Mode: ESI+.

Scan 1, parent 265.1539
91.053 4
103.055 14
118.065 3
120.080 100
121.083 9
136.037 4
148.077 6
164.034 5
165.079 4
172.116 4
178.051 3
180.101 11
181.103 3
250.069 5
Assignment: C14H21N2O3+; most likely C14H20N2O3 as [M+H]+. No structure assigned. Likely class: Carboxylic acids and derivatives. Retention 1.7 min.
Annotated peaks: 180.101 C10H14NO2+ (C4H7NO lost); 164.034 C8H6NO3+; 136.037 C7H6NO2+; 120.080 C8H10N+; 103.055 C8H7+

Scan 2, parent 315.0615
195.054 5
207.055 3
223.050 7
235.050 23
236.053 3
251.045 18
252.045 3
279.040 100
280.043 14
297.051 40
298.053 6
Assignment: C15H11N2O6+; most likely C15H10N2O6 as [M+H]+. No structure assigned. Retention 1.8 min.
Annotated peaks: 297.051 C15H9N2O5+ (H2O lost); 223.050 C13H7N2O2+ (C2H4O4 lost); 195.054 C12H7N2O+

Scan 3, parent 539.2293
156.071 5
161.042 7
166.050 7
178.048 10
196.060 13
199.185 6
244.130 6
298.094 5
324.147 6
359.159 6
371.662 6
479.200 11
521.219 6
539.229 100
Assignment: Formula only (level 4): C24H27FN10O4, [M+H]+. Retention 1.8 min.
Annotated peaks: 539.229 C24H28FN10O4+ (precursor); 521.219 C24H26FN10O3+ (H2O lost)

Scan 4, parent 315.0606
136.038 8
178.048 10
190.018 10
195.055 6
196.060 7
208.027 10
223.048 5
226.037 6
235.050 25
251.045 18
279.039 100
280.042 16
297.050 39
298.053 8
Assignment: C15H11N2O6+; most likely C15H10N2O6 as [M+H]+. No structure assigned. Retention 2.1 min.
Annotated peaks: 297.050 C15H9N2O5+ (H2O lost); 223.048 C13H7N2O2+ (C2H4O4 lost); 195.055 C12H7N2O+; 178.048 C9H8NO3+; 136.038 C7H6NO2+

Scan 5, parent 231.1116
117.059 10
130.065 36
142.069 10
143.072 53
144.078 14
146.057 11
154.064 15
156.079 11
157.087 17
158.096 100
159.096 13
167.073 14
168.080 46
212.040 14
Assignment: Level 3: C13H14N2O2 | [M+H]+ | Tetrahydroharman-3-carboxylic acid or isomer | CC1NC(C(=O)O)Cc2c1[nH]c1ccccc21. Retention 2.1 min.
Annotated peaks: 168.080 C12H10N+ (CH5NO2 lost); 158.096 C11H12N+ (C2H3NO2 lost); 156.079 C11H10N+ (C2H5NO2 lost); 154.064 C11H8N+ (C2H7NO2 lost); 130.065 C9H8N+

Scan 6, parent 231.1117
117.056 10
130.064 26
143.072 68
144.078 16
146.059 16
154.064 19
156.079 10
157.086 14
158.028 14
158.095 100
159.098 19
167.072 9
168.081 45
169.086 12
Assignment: Formula C13H14N2O2, ion [M+H]+. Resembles Tetrahydroharman-3-carboxylic acid (CC1NC(C(=O)O)Cc2c1[nH]c1ccccc21) but not peak for peak; possibly an isomer. (Alkaloids and derivatives > Harmala alkaloids). Retention 2.1 min.
Annotated peaks: 168.081 C12H10N+ (CH5NO2 lost); 158.095 C11H12N+ (C2H3NO2 lost); 156.079 C11H10N+ (C2H5NO2 lost); 154.064 C11H8N+ (C2H7NO2 lost); 146.059 C9H8NO+ (C4H7NO lost); 130.064 C9H8N+

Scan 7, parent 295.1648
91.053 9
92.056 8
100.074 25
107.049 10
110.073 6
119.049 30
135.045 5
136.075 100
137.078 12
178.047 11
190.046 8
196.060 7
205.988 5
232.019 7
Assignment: C15H23N2O4+; most likely C15H22N2O4 as [M+H]+. No structure assigned. Likely class: Carboxylic acids and derivatives. Retention 2.2 min.
Annotated peaks: 196.060 C9H10NO4+ (C6H13N lost); 178.047 C9H8NO3+; 136.075 C8H10NO+; 135.045 C8H7O2+; 119.049 C8H7O+; 107.049 C7H7O+; 100.074 C5H10NO+; 91.053 C7H7+

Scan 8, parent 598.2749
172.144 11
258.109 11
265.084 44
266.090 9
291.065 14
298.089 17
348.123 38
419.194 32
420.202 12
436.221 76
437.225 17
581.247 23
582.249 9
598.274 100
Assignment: C31H40N3O9+; most likely C31H39N3O9 as [M+H]+. No structure assigned. Likely class: Organooxygen compounds. Retention 2.6 min.
Ranked candidates for C31H39N3O9 [M+H]+: 0.46 O=C1C=Cc2ccc(OC3OC(CO)C(O)C(O)C3O)c(c2)Oc2ccc(cc2)C=CC(=O)NCCCNCCCCN1; 0.06 O=C1C=Cc2ccc(cc2)Oc2cc(ccc2OC2OC(CO)C(O)C(O)C2O)C=CC(=O)NCCCNCCCCN1 (in silico); 0.48 something else
Annotated peaks: 598.274 C31H40N3O9+ (precursor); 581.247 C31H37N2O9+ (NH3 lost); 436.221 C25H30N3O4+; 348.123 C21H18NO4+; 291.065 C18H11O4+; 265.084 C17H13O3+; 172.144 C8H18N3O+

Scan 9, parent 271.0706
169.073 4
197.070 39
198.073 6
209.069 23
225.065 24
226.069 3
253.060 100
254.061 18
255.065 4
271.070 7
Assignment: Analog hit: phenazine-1-carboxylic acid | O=C(O)c1cccc2nc3ccccc3nc12 | [M+H]+ | delta +46.0055 | +CH2O2. Likely C14H10N2O4, observed as [M+H]+. The link is tentative. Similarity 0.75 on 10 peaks. Retention 2.7 min.
Annotated peaks: 271.070 C14H11N2O4+ (precursor); 253.060 C14H9N2O3+ (H2O lost); 225.065 C13H9N2O2+ (CH2O2 lost); 197.070 C12H9N2O+ (C2H2O3 lost)

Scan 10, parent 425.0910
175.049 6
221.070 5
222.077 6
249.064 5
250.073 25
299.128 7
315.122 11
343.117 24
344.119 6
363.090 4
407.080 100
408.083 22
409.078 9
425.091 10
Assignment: C20H17N4O5S+; most likely C20H16N4O5S as [M+H]+. No structure assigned. Retention 2.8 min.
Annotated peaks: 425.091 C20H17N4O5S+ (precursor); 407.080 C20H15N4O4S+ (H2O lost); 343.117 C20H15N4O2+ (H2O3S lost); 315.122 C19H15N4O+; 299.128 C19H15N4+; 175.049 C9H7N2O2+

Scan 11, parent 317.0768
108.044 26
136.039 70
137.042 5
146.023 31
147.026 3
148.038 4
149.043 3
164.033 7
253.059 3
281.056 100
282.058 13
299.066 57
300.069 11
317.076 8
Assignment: C15H13N2O6+; most likely C15H12N2O6 as [M+H]+. No structure assigned. Likely class: Benzene and substituted derivatives. Retention 2.9 min.
Annotated peaks: 317.076 C15H13N2O6+ (precursor); 299.066 C15H11N2O5+ (H2O lost); 281.056 C15H9N2O4+ (2 H2O lost); 164.033 C8H6NO3+; 148.038 C8H6NO2+; 136.039 C7H6NO2+; 108.044 C6H6NO+

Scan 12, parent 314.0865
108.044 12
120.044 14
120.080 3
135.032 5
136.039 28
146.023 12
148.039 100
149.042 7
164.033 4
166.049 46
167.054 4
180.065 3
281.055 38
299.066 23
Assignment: C13H16NO8+; most likely C13H15NO8 as [M+H]+. No structure assigned. Retention 2.9 min.
Ranked candidates for C13H15NO8 [M+H]+: 0.18 CC(O)(CC(Nc1cc(C(=O)O)ccc1O)C(=O)O)C(=O)O; 0.03 O=CC(O)C(O)C(O)C(=O)CNc1c(O)cccc1C(=O)O (in silico); 0.79 something else
Annotated peaks: 166.049 C8H8NO3+; 164.033 C8H6NO3+; 148.039 C8H6NO2+; 136.039 C7H6NO2+; 120.044 C7H6NO+; 108.044 C6H6NO+

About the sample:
The study covers: Homo sapiens, Rattus norvegicus
MS platform: maXis
Preparation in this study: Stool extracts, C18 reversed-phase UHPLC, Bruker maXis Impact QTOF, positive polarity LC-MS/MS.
Material: stool
Method: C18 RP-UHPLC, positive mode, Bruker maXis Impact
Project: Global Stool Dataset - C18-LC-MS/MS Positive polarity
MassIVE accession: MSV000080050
